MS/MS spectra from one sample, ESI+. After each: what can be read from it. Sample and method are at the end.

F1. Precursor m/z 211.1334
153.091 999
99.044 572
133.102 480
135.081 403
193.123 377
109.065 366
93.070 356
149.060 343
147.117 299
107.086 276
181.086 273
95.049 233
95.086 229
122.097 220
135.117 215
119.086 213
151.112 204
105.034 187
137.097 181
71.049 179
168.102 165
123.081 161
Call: Formula only (level 4): ion C12H19O3+; adduct uncertain. It comes off at 2.6 min.
Peak assignments: 193.123 C12H17O2+; 181.086 C10H13O3+; 153.091 C9H13O2+; 151.112 C10H15O+; 149.060 C9H9O2+; 147.117 C11H15+; 137.097 C9H13O+; 135.117 C10H15+; 135.081 C9H11O+; 133.102 C10H13+; 123.081 C8H11O+; 119.086 C9H11+; 109.065 C7H9O+; 107.086 C8H11+; 105.034 C7H5O+; 99.044 C5H7O2+; 95.086 C7H11+; 95.049 C6H7O+; 93.070 C7H9+; 71.049 C4H7O+

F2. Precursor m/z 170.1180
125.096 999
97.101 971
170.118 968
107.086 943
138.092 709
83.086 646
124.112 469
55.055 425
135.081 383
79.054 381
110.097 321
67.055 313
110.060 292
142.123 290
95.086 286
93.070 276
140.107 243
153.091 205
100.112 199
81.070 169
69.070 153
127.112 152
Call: Composition C9H16NO2+; not identified further. Confidence 1.00. It comes off at 2.5 min.
Peak assignments: 170.118 C9H16NO2+ (precursor); 153.091 C9H13O2+; 142.123 C8H16NO+; 140.107 C8H14NO+; 138.092 C8H12NO+; 135.081 C9H11O+; 127.112 C8H15O+; 125.096 C8H13O+; 124.112 C8H14N+; 110.097 C7H12N+; 110.060 C6H8NO+; 107.086 C8H11+; 100.112 C6H14N+; 97.101 C7H13+; 95.086 C7H11+; 93.070 C7H9+; 83.086 C6H11+; 81.070 C6H9+; 79.054 C6H7+; 69.070 C5H9+; 67.055 C5H7+; 55.055 C4H7+

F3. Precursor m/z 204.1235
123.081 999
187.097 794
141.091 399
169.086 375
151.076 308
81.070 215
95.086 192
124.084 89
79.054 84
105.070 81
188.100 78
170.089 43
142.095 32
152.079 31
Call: Composition C9H18NO4+; not identified further. Confidence 1.00. It comes off at 2.5 min.
Peak assignments: 187.097 C9H15O4+; 169.086 C9H13O3+; 151.076 C9H11O2+; 141.091 C8H13O2+; 123.081 C8H11O+; 105.070 C8H9+; 95.086 C7H11+; 81.070 C6H9+; 79.054 C6H7+

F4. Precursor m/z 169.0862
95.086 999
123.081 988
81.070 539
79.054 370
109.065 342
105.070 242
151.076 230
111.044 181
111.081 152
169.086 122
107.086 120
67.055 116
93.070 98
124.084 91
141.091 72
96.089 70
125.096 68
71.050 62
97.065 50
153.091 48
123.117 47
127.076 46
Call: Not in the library, but it fragments like Terrein (CCCC1CC(=O)C(=O)C1=O) offset by +14.0157 = +CH2. 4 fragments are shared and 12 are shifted. So [M+H]+ of C9H12O3. Treat the relationship as a lead only. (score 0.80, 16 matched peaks) Co-elutes with F3, which gives this ion as a fragment: possibly formed in the source. It comes off at 2.5 min.
Peak assignments: 169.086 C9H13O3+ (precursor); 151.076 C9H11O2+; 141.091 C8H13O2+; 127.076 C7H11O2+; 123.081 C8H11O+; 111.081 C7H11O+; 111.044 C6H7O2+; 109.065 C7H9O+; 107.086 C8H11+; 105.070 C8H9+; 97.065 C6H9O+; 95.086 C7H11+; 93.070 C7H9+; 81.070 C6H9+; 79.054 C6H7+; 71.050 C4H7O+; 67.055 C5H7+

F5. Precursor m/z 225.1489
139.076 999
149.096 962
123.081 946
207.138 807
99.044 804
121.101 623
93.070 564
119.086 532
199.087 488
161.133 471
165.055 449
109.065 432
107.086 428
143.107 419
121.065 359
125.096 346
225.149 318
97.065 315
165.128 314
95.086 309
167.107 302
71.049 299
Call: Composition C13H21O3+; not identified further. Confidence 1.00. It comes off at 2.5 min.
Peak assignments: 225.149 C13H21O3+ (precursor); 207.138 C13H19O2+; 167.107 C10H15O2+; 165.128 C11H17O+; 161.133 C12H17+; 149.096 C10H13O+; 143.107 C8H15O2+; 139.076 C8H11O2+; 125.096 C8H13O+; 123.081 C8H11O+; 121.101 C9H13+; 121.065 C8H9O+; 119.086 C9H11+; 109.065 C7H9O+; 107.086 C8H11+; 99.044 C5H7O2+; 97.065 C6H9O+; 95.086 C7H11+; 93.070 C7H9+; 71.049 C4H7O+

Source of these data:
Organism: Homo sapiens
Mass spectrometer: Q Exactive
Study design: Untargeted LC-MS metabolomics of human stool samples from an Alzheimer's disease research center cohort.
Material: stool
Title: U19 Stanford ADRC Samples
Keywords: metabolomics, stool samples
